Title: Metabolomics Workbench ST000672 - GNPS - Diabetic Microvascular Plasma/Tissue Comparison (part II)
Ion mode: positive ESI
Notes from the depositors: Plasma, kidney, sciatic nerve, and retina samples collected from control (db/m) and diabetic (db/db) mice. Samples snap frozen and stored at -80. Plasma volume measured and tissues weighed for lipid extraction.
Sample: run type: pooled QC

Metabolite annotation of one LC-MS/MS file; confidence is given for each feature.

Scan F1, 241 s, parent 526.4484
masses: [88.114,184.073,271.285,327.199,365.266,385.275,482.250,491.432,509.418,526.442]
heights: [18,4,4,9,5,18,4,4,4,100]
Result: Unknown.

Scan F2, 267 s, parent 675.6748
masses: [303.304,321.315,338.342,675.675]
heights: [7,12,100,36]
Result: Composition C44H87N2O2+; not identified further.
Peaks:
m/z 303.304 C22H39+
m/z 321.315 C22H41O+
m/z 338.342 C22H44NO+
m/z 675.675 precursor

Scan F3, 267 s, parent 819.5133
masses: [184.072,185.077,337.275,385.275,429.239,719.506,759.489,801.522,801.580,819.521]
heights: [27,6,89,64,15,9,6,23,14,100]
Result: Not annotated.

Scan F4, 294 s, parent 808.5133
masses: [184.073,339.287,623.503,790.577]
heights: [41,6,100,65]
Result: phosphatidylserine; PS 38:6; C44H74NO10P; [M+H]+.

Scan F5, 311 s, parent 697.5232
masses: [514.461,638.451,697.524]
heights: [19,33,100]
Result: [M+Na]+ of SM 32:1;O2, C37H75N2O6P.
Peaks:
m/z 638.451 C34H66NNaO6P+ (C3H9N lost)
m/z 697.524 precursor

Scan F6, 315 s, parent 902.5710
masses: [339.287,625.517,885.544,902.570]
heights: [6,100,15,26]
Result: Ion C47H85NO13P+, likely [M+NH4]+ of C47H81O13P; structure open. Class: Glycerophospholipids.
Peaks:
m/z 885.544 C47H82O13P+ (NH3 lost)
m/z 902.570 precursor

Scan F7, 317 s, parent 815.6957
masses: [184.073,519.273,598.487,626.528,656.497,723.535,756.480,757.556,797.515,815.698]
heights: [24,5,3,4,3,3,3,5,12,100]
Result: sphingomyelin; SM 42:1;O2; C47H95N2O6P; [M+H]+.
Peaks:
m/z 184.073 C5H15NO4P+
m/z 626.528 C37H73NO4P+ (C10H23NO2 lost)
m/z 815.698 precursor

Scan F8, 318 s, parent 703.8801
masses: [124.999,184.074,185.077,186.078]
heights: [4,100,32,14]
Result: No confident match or formula.
